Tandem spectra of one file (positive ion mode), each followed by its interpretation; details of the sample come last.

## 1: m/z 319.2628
	249.1849  999 "C16H25O2+ loss of C5H10"
	179.1067  401 "C11H15O2+"
	71.0858  252 "C5H11+"
	319.2632  235 "C21H35O2+ precursor"
	99.0805  158 "C6H11O+"
	109.0285  136 "C6H5O2+"
	193.1225  69 "C12H17O2+"
	250.1875  55
	95.0854  45 "C7H11+"
	57.0703  42 "C4H9+"
	123.0441  41 "C7H7O2+"
ID: Likely formula C21H34O2 ([M+H]+, ion C21H35O2+). (p = 0.72). Eluted at 8.1 min.

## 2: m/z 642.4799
	73.0287  999 "C3H5O2+"
	89.0598  787 "C4H9O2+"
	57.0704  482 "C4H9+"
	71.0858  473 "C5H11+"
	133.0859  424
	85.1013  319 "C6H13+"
	87.0441  104 "C4H7O2+"
	177.1128  104 "C8H17O4+"
	95.0855  90 "C7H11+"
	69.0701  85 "C5H9+"
	117.0911  77 "C6H13O2+"
	81.0701  75 "C6H9+"
	97.1013  75 "C7H13+"
	83.0856  70 "C6H11+"
	109.1013  68 "C8H13+"
	73.0650  61 "C4H9O+"
	447.3502  56
	111.1167  54 "C8H15+"
ID: Likely formula C32H64O11 ([M+NH4]+, ion C32H68NO11+). (p = 0.97). Eluted at 7.7 min.
Structure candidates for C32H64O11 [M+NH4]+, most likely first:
- CCCCCCCCCCCCCOCCOCCOCCOCCOCCOCCOCCOCCOCCOC=O (in silico), p=0.15
- CCCCCCCCCCCCCOCCOCCOCCOCCOCCOCCOCCOCCOCCC(=O)O, p=0.05
- other, p=0.80

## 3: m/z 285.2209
	285.2203  999 "C20H29O+ precursor"
	123.1170  193 "C9H15+"
	197.1326  130 "C15H17+ loss of C5H12O"
	147.0806  114 "C10H11O+"
	57.0703  88 "C4H9+"
	155.0856  75 "C12H11+"
	81.0702  69 "C6H9+"
	83.0858  69 "C6H11+"
	243.1753  65 "C17H23O+ loss of C3H6"
	95.0856  63 "C7H11+"
	71.0857  56 "C5H11+"
	225.1633  55 "C17H21+ loss of C3H8O"
	189.1271  54 "C13H17O+ loss of C7H12"
	69.0701  53 "C5H9+"
	109.1010  47 "C8H13+"
	55.0546  39 "C4H7+"
	85.1013  39 "C6H13+"
	183.1167  36 "C14H15+"
	169.1010  35 "C13H13+"
	133.1011  35
	141.0698  34 "C11H9+"
	211.1479  19 "C16H19+ loss of C4H10O"
ID: Likely formula C20H28O ([M+H]+, ion C20H29O+). Class: Prenol lipids. (p = 0.79). Eluted at 7.9 min.
Structure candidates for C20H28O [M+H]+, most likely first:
- 7-Dehydroabietanone, CC(C)c1ccc2c(c1)C(=O)CC1C(C)(C)CCCC21C, p=0.49
- other, p=0.51

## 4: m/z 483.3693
	89.0598  999
	121.0648  686 "C8H9O+"
	57.0704  500 "C4H9+"
	133.0859  463
	71.0859  453 "C5H11+"
	165.0911  370 "C10H13O2+"
	85.1012  308 "C6H13+"
	209.1178  207 "C12H17O3+"
	81.0700  201
	315.1799  167 "C16H27O6+"
	97.1014  158 "C7H13+"
	125.0961  148
	95.0856  145
	93.0698  126
	83.0858  106 "C6H11+"
	109.1011  105
	107.0856  97
	333.2772  95
	135.0804  94
	149.0963  81 "C10H13O+"
	97.0650  56
	69.0702  53 "C5H9+"
ID: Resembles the [M+H]+ spectrum of Laureth-5 (CCCCCCCCCCCCOCCOCCOCCOCCOCCO, m/z 407.3367); the precursor differs by +C6H4. Ion C28H51O6+, neutral C28H50O6. The formula is firmer than the structure. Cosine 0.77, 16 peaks. Eluted at 7.9 min.

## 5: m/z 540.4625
	138.0913  999 "C8H12NO+"
	60.0448  994 "C2H6NO+"
	540.4625  789 "C32H62NO5+ precursor"
	156.1019  639 "C8H14NO2+"
	57.0703  421 "C4H9+"
	522.4521  307 "C32H60NO4+ loss of H2O"
	95.0855  303 "C7H11+"
	139.0755  285 "C8H11O2+"
	71.0857  273 "C5H11+"
	174.1130  263 "C8H16NO3+"
	81.0698  242 "C6H9+"
	93.0701  212 "C7H9+"
	85.1012  151 "C6H13+"
	110.0965  150 "C7H12N+"
	89.0599  125
	126.0914  123 "C7H12NO+"
	107.0855  113 "C8H11+"
	83.0858  112 "C6H11+"
	95.0492  102 "C6H7O+"
	97.1010  96 "C7H13+"
	111.0805  95 "C7H11O+"
	79.0544  91 "C6H7+"
ID: Level 4: C32H61NO5 | [M+H]+. Eluted at 8.6 min.

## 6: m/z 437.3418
	437.3426  999 "C30H45O2+ precursor"
	87.0441  793 "C4H7O2+"
	95.0855  626 "C7H11+"
	81.0700  576 "C6H9+"
	161.1329  574 "C12H17+"
	109.1013  524 "C8H13+"
	187.1480  499 "C14H19+"
	255.2097  493 "C19H27+"
	57.0704  396 "C4H9+"
	147.1169  385 "C11H15+"
	71.0859  373 "C5H11+"
	107.0861  348 "C8H11+"
	377.3199  346 "C28H41+ loss of C2H4O2"
	159.1172  336 "C12H15+"
	93.0699  327 "C7H9+"
	119.0858  322 "C9H11+"
	145.1015  322 "C11H13+"
	149.1327  315 "C11H17+"
	121.1015  304
	135.1168  293 "C10H15+"
	89.0600  269
	67.0546  266 "C5H7+"
ID: Composition C30H45O2+; not identified further. (p = 0.99). Eluted at 8.0 min.

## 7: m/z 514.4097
	60.0449  999 "C2H6NO+"
	140.0705  887 "C7H10NO2+"
	158.0816  862 "C7H12NO3+"
	81.0698  407 "C6H9+"
	71.0857  350 "C5H11+"
	57.0703  346 "C4H9+"
	89.0596  329
	397.2707  294
	95.0490  272 "C6H7O+"
	138.0912  187 "C8H12NO+"
	85.1010  182 "C6H13+"
	95.0854  168 "C7H11+"
	69.0702  161 "C5H9+"
	83.0855  159 "C6H11+"
	496.3987  157 "C29H54NO5+ loss of H2O"
	97.1010  152 "C7H13+"
	97.0645  145 "C6H9O+"
	398.2761  144
	109.1015  143 "C8H13+"
	119.0854  139 "C9H11+"
	93.0700  137 "C7H9+"
	67.0547  128 "C5H7+"
ID: Best ion formula, uncertain: C29H56NO6+. (p = 0.88). Eluted at 8.0 min.

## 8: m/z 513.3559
	191.1797  999 "C14H23+"
	513.3578  827 "C32H49O5+ precursor"
	203.1431  441 "C14H19O+"
	95.0856  338 "C7H11+"
	185.1331  336 "C14H17+"
	121.1012  312
	109.1014  273 "C8H13+"
	133.1016  258
	189.1642  229 "C14H21+"
	71.0860  228 "C5H11+"
	179.1065  226 "C11H15O2+"
	57.0704  222 "C4H9+"
	203.1796  220 "C15H23+"
	135.1167  216 "C10H15+"
	177.1273  212 "C12H17O+"
	217.1961  195 "C16H25+"
	107.0857  194 "C8H11+"
	161.1330  189 "C12H17+"
	119.0857  185 "C9H11+"
	159.1172  180 "C12H15+"
	81.0702  175 "C6H9+"
	263.1635  175 "C16H23O3+"
ID: Ion C32H49O5+; neutral C32H48O5, RDBE 9; structure open. Eluted at 8.3 min.

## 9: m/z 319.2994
	95.0856  999 "C7H11+"
	319.2992  898 "C22H39O+ precursor"
	81.0701  888 "C6H9+"
	109.1013  606 "C8H13+"
	67.0546  533 "C5H7+"
	123.1170  249 "C9H15+"
	301.2891  226 "C22H37+ loss of H2O"
	69.0704  198 "C5H9+"
	121.1013  197
	107.0855  168 "C8H11+"
	135.1172  167 "C10H15+"
	83.0856  167 "C6H11+"
	93.0698  153 "C7H9+"
	133.1013  142
	137.1324  133 "C10H17+"
	57.0703  128 "C4H9+"
	97.1013  122 "C7H13+"
	71.0858  120 "C5H11+"
	147.1168  115 "C11H15+"
	119.0858  109 "C9H11+"
	55.0547  105 "C4H7+"
	151.1483  90 "C11H19+"
ID: Composition C22H39O+; not identified further. Class: Fatty Acyls. (p = 1.00). Eluted at 8.0 min.

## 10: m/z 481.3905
	97.1012  999 "C7H13+"
	81.0701  685 "C6H9+"
	125.0962  659
	83.0857  636 "C6H11+"
	55.0547  588 "C4H7+"
	69.0703  536 "C5H9+"
	95.0855  486 "C7H11+"
	107.0856  457 "C8H11+"
	67.0546  438 "C5H7+"
	109.1014  334 "C8H13+"
	79.0545  333 "C6H7+"
	223.1303  308
	57.0704  289 "C4H9+"
	71.0859  272 "C5H11+"
	121.1013  268
	135.1172  214 "C10H15+"
	224.1342  201
	93.0700  189 "C7H9+"
	85.1013  154 "C6H13+"
	89.0598  140
	447.3454  133 "C28H47O4+ loss of CH6O"
	187.0366  122
ID: Composition C29H53O5+; not identified further. Class: Glycerolipids. (p = 0.93). Eluted at 8.6 min.

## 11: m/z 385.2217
	199.0238  999 "C8H7O6+"
	127.0390  631 "C6H7O3+"
	171.0289  250 "C7H7O5+"
	217.0345  240 "C8H9O7+"
	153.0183  226 "C7H5O4+"
	81.0337  197 "C5H5O+"
	57.0704  78 "C4H9+"
	109.0286  75 "C6H5O2+"
	125.0234  43 "C6H5O3+"
ID: Composition C20H33O7+; not identified further. (p = 0.97). Eluted at 8.0 min.

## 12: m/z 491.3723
	109.1013  999 "C8H13+"
	67.0546  729 "C5H7+"
	95.0856  612 "C7H11+"
	81.0699  592 "C6H9+"
	491.3719  569 "C30H51O5+ precursor"
	57.0704  414 "C4H9+"
	107.0856  343 "C8H11+"
	93.0701  302 "C7H9+"
	71.0859  290 "C5H11+"
	85.1015  289 "C6H13+"
	83.0859  255 "C6H11+"
	69.0702  143 "C5H9+"
	119.0856  116 "C9H11+"
	133.1010  114
	105.0700  113 "C8H9+"
	147.1171  104 "C11H15+"
	173.1171  103 "C9H17O3+"
	123.1171  100 "C9H15+"
	79.0543  95 "C6H7+"
	55.0546  89 "C4H7+"
	89.0597  85
	159.1169  81 "C12H15+"
ID: Composition C30H51O5+; not identified further. (p = 0.98). Eluted at 8.7 min.

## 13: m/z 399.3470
	97.0648  999 "C6H9O+"
	69.0702  272 "C5H9+"
	115.0754  245 "C6H11O2+"
	57.0704  121 "C4H9+"
	95.0856  114 "C7H11+"
	71.0858  112 "C5H11+"
	81.0701  97 "C6H9+"
	109.1012  87 "C8H13+"
	85.1012  77 "C6H13+"
	67.0546  72 "C5H7+"
	85.0649  69 "C5H9O+"
	97.1012  68 "C7H13+"
	83.0856  61 "C6H11+"
ID: Likely formula C24H46O4 ([M+H]+, ion C24H47O4+). (p = 0.85). Eluted at 8.4 min.

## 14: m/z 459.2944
	199.0238  999 "C8H7O6+"
	127.0390  412 "C6H7O3+"
	217.0346  260 "C8H9O7+"
	109.1014  135 "C8H13+"
	107.0855  134 "C8H11+"
	171.0288  134 "C7H7O5+"
	153.0183  126 "C7H5O4+"
	95.0856  116 "C7H11+"
	121.1011  99
	149.1328  99 "C11H17+"
	127.1116  99 "C8H15O+"
	57.0704  94 "C4H9+"
	81.0701  88 "C6H9+"
	135.1168  76 "C10H15+"
	273.0967  73 "C12H17O7+"
	89.0599  71 "C4H9O2+"
	147.1171  70 "C11H15+"
	133.1010  66
	81.0337  65 "C5H5O+"
	125.0962  61
	93.0698  60 "C7H9+"
	69.0702  57 "C5H9+"
ID: Likely formula C24H42O8 ([M+H]+, ion C24H43O8+). Class: Carboxylic acids and derivatives. (p = 0.92). Eluted at 8.1 min.
Structure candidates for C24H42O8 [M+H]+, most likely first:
- tetrabutyl butane-1,2,3,4-tetracarboxylate, CCCCOC(=O)CC(C(=O)OCCCC)C(CC(=O)OCCCC)C(=O)OCCCC, p=0.05
- tetrakis(2-methylpropyl) butane-1,2,3,4-tetracarboxylate, CC(C)COC(=O)CC(C(=O)OCC(C)C)C(CC(=O)OCC(C)C)C(=O)OCC(C)C, p=0.05
- other, p=0.90

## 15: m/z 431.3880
	413.3790  999 "C29H49O+ loss of H2O"
	95.0855  419 "C7H11+"
	159.1171  369 "C12H15+"
	81.0701  361 "C6H9+"
	395.3681  338 "C29H47+ loss of 2 H2O"
	69.0703  297 "C5H9+"
	97.1011  276 "C7H13+"
	71.0858  263 "C5H11+"
	57.0704  262 "C4H9+"
	83.0857  259 "C6H11+"
	109.1015  259 "C8H13+"
	133.1015  239
	107.0855  235 "C8H11+"
	105.0699  222 "C8H9+"
	121.1014  221
	145.1009  215 "C11H13+"
	161.1324  209 "C12H17+"
	85.1012  206 "C6H13+"
	431.3929  203 "C29H51O2+ precursor"
	173.1321  197 "C13H17+"
	135.1168  189 "C10H15+"
	147.1169  185 "C11H15+"
ID: Likely formula C29H50O2 ([M+H]+, ion C29H51O2+). Class: Steroids and steroid derivatives. (p = 0.95). Eluted at 8.6 min.
Structure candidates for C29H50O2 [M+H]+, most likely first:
- Stigmast-4-ene-3,6-diol, CCC(CCC(C)C1CCC2C3CC(O)C4=CC(O)CCC4(C)C3CCC12C)C(C)C, p=0.19
- CCC(CCC(C)C1CCC2C3CC4OC45CC(O)CCC5(C)C3CCC12C)C(C)C, p=0.04
- 24-Ethylcholest-14-ene-3,16-diol, CCC(CCC(C)C1C(O)C=C2C3CCC4CC(O)CCC4(C)C3CCC21C)C(C)C, p=0.04
- other, p=0.73

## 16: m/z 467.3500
	95.0855  999 "C7H11+"
	175.1481  624 "C13H19+"
	187.1482  535 "C14H19+"
	201.1638  465 "C15H21+"
	109.1012  464 "C8H13+"
	467.3528  346 "C31H47O3+ precursor"
	189.1640  297 "C14H21+"
	121.1012  230
	407.3302  216 "C29H43O+ loss of C2H4O2"
	269.2267  208
	173.1325  195 "C13H17+"
	151.1117  190 "C10H15O+"
	123.1168  179 "C9H15+"
	107.0856  179 "C8H11+"
	133.1012  175
	199.1481  169 "C15H19+"
	119.0855  167 "C9H11+"
	81.0701  160 "C6H9+"
	215.1798  154 "C16H23+"
	85.1013  147
	203.1794  146 "C15H23+"
	159.1171  143 "C12H15+"
ID: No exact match. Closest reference: methyl betulonate, C=C(C)C1CCC2(C(=O)OC)CCC3(C)C(CCC4C5(C)CCC(=O)C(C)(C)C5CCC43C)C12 ([M+H-H2O]+ 451.3571), shifted by +15.9949 (+O). Ion formula C31H47O3+. Most simply an extra oxygen (hydroxylated or oxidized form), position undetermined. The link is tentative. Eluted at 8.6 min.

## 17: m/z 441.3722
	95.0855  999 "C7H11+"
	109.1013  969 "C8H13+"
	441.3760  885 "C30H49O2+ precursor"
	81.0701  851 "C6H9+"
	121.1012  788
	107.0855  732 "C8H11+"
	149.1324  729 "C11H17+"
	135.1168  671 "C10H15+"
	69.0702  599 "C5H9+"
	123.1172  512 "C9H15+"
	147.1167  502 "C11H15+"
	133.1014  486
	93.0698  413 "C7H9+"
	119.0857  411 "C9H11+"
	159.1174  388 "C12H15+"
	83.0856  318 "C6H11+"
	187.1483  302 "C14H19+"
	161.1327  301 "C12H17+"
	137.1326  299 "C10H17+"
	57.0703  290
	201.1641  286 "C15H21+"
	127.1117  284
ID: C30H48O2, [M+H]+: 22-Hydoxy-2-hopen-1-one or an isomer (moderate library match). CC(C)(O)C1CCC2(C)C1CCC1(C)C2CCC2C3(C)C(=O)C=CC(C)(C)C3CCC21C. Eluted at 8.6 min.

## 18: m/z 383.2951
	109.1013  999 "C8H13+"
	67.0546  553 "C5H7+"
	81.0701  503 "C6H9+"
	95.0857  411 "C7H11+"
	105.0335  296 "C7H5O+"
	135.1170  212 "C10H15+"
	145.1014  212 "C11H13+"
	71.0858  211 "C5H11+"
	107.0854  199 "C8H11+"
	83.0857  198 "C6H11+"
	97.1012  196 "C7H13+"
	161.1330  195 "C12H17+"
	121.1012  185
	119.0856  179 "C9H11+"
	85.0648  161 "C5H9O+"
	173.1183  153
	57.0704  101 "C4H9+"
	145.0651  100 "C10H9O+"
	93.0701  99 "C7H9+"
	69.0702  97 "C5H9+"
	133.1011  96
	123.1169  86 "C9H15+"
ID: Composition C26H39O2+; not identified further. (p = 0.99). Eluted at 7.9 min.

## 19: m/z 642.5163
	89.0599  999 "C4H9O2+"
	133.0862  557
	71.0859  537 "C5H11+"
	85.1014  482 "C6H13+"
	57.0704  479 "C4H9+"
	177.1129  128 "C8H17O4+"
	125.0002  107
	73.0652  94 "C4H9O+"
	97.1013  85 "C7H13+"
	83.0857  83 "C6H11+"
	117.0912  83 "C6H13O2+"
	447.3493  71
	169.0262  70
	87.0442  62 "C4H7O2+"
	81.0703  56 "C6H9+"
	55.0547  50 "C4H7+"
	99.1171  46 "C7H15+"
	69.0704  44 "C5H9+"
ID: Likely formula C33H68O10 ([M+NH4]+, ion C33H72NO10+). Class: Organooxygen compounds. (p = 0.97). Eluted at 8.2 min.
Structure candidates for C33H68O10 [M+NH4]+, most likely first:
- CCCCCCCCCCCCCCCOCCOCCOCCOCCOCCOCCOCCOCCOCCO, p=0.30
- other, p=0.70

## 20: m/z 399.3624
	109.1013  999 "C8H13+"
	95.0857  968 "C7H11+"
	159.1170  926 "C12H15+"
	81.0701  903 "C6H9+"
	381.3564  871
	399.3645  806 "C28H47O+ precursor"
	107.0857  654 "C8H11+"
	135.1170  529 "C10H15+"
	161.1327  492 "C12H17+"
	97.1013  490 "C7H13+"
	147.1169  468 "C11H15+"
	57.0704  466 "C4H9+"
	69.0703  459 "C5H9+"
	123.1167  443 "C9H15+"
	121.1012  437
	353.3220  429 "C26H41+ loss of C2H6O"
	145.1015  415 "C11H13+"
	67.0547  375 "C5H7+"
	83.0858  367 "C6H11+"
	133.1012  348
	105.0700  342 "C8H9+"
	149.1329  336 "C11H17+"
ID: Composition C28H47O+; not identified further. Class: Steroids and steroid derivatives. (p = 1.00). Eluted at 8.3 min.

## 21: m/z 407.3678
	407.3680  999 "C30H47+ precursor"
	95.0856  506 "C7H11+"
	109.1012  444 "C8H13+"
	81.0701  359 "C6H9+"
	121.1013  300
	161.1327  287 "C12H17+"
	69.0702  282 "C5H9+"
	187.1484  268 "C14H19+"
	149.1325  250 "C11H17+"
	123.1169  246 "C9H15+"
	107.0854  240 "C8H11+"
	175.1482  221 "C13H19+"
	173.1326  192 "C13H17+"
	201.1635  190 "C15H21+"
	163.1483  189 "C12H19+"
	189.1637  180 "C14H21+"
	147.1170  179 "C11H15+"
	135.1169  176 "C10H15+"
	97.0648  175
	59.0496  167
	119.0858  166 "C9H11+"
	159.1170  164 "C12H15+"
ID: Composition C30H47+; not identified further. (p = 0.97). Eluted at 8.5 min.

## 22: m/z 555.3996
	89.0598  999
	71.0859  813 "C5H11+"
	85.1013  734 "C6H13+"
	124.9998  642 "C2H6O4P+"
	57.0704  614 "C4H9+"
	133.0860  496
	415.2441  486 "C18H40O8P+"
	169.0261  389 "C4H10O5P+"
	275.0900  330 "C8H20O8P+"
	555.3985  309 "C28H60O8P+ precursor"
	177.1120  201
	73.0287  189 "C3H5O2+"
	83.0857  177 "C6H11+"
	81.0701  155 "C6H9+"
	95.0857  77 "C7H11+"
	73.0652  77 "C4H9O+"
	109.1014  76 "C8H13+"
	69.0701  61 "C5H9+"
	98.9844  60 "H4O4P+"
	231.0643  58
	97.1012  55 "C7H13+"
	87.0444  54 "C4H7O2+"
ID: Likely formula C28H59O8P ([M+H]+, ion C28H60O8P+). Class: Organic phosphoric acids and derivatives. (p = 0.93). Eluted at 8.0 min.
Structure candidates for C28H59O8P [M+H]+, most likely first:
- bis[2-(2-decoxyethoxy)ethyl] hydrogen phosphate, CCCCCCCCCCOCCOCCOP(=O)(O)OCCOCCOCCCCCCCCCC, p=0.44
- CCCCCCCCCCCCCCCCCCCCOCCOCCOCCOCCOP(=O)(O)O, p=0.06
- other, p=0.50

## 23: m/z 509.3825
	97.1012  999 "C7H13+"
	125.0962  875
	189.1122  540 "C9H17O4+"
	83.0857  506 "C6H11+"
	509.3842  475 "C30H53O6+ precursor"
	81.0700  420 "C6H9+"
	55.0547  415 "C4H7+"
	69.0702  404 "C5H9+"
	95.0856  398 "C7H11+"
	67.0546  347 "C5H7+"
	107.0856  307 "C8H11+"
	227.1281  279 "C12H19O4+"
	109.1013  252 "C8H13+"
	57.0704  216 "C4H9+"
	71.0858  189 "C5H11+"
	121.1013  176
	93.0699  163 "C7H9+"
	89.0598  153
	135.1168  150 "C10H15+"
	85.1013  143 "C6H13+"
	79.0546  139 "C6H7+"
	171.1018  106 "C9H15O3+"
ID: Best ion formula, uncertain: C30H53O6+. (p = 0.59). Eluted at 8.5 min.

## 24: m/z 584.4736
	89.0598  999 "C4H9O2+"
	133.0861  538
	71.0858  274 "C5H11+"
	57.0703  270 "C4H9+"
	85.1013  205 "C6H13+"
	177.1124  150 "C8H17O4+"
	73.0650  58 "C4H9O+"
	117.0908  53 "C6H13O2+"
	97.1014  50 "C7H13+"
	87.0442  49 "C4H7O2+"
	447.3452  44
	83.0857  42 "C6H11+"
	69.0702  41 "C5H9+"
ID: Level 3: related to the [M+NH4]+ ion of Polidocanol, CCCCCCCCCCCCOCCOCCOCCOCCOCCOCCOCCOCCOCCO, with -O (-15.9949 Da). Likely C30H62O9, observed as [M+NH4]+. Reads as one oxygen fewer (a deoxy form). The formula is firmer than the structure. Eluted at 7.9 min.

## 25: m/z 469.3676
	95.0857  999 "C7H11+"
	81.0701  808 "C6H9+"
	137.1328  691 "C10H17+"
	109.1013  400 "C8H13+"
	83.0856  392 "C6H11+"
	57.0704  353 "C4H9+"
	123.1169  321 "C9H15+"
	409.3449  303 "C29H45O+ loss of C2H4O2"
	69.0703  283 "C5H9+"
	97.1012  239 "C7H13+"
	121.1013  236
	107.0855  227 "C8H11+"
	135.1168  215 "C10H15+"
	67.0545  205 "C5H7+"
	391.3365  200 "C29H43+ loss of C2H6O3"
	71.0858  189 "C5H11+"
	161.1328  182 "C12H17+"
	149.1326  176 "C11H17+"
	133.1014  173
	93.0700  172 "C7H9+"
	147.1169  157 "C11H15+"
	469.3610  156
ID: Composition C31H49O3+; not identified further. (p = 1.00). Eluted at 8.4 min.

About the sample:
Acquired on: Q Exactive
Run type: blank
Method: C18 RP-UHPLC Q Exactive positive
Data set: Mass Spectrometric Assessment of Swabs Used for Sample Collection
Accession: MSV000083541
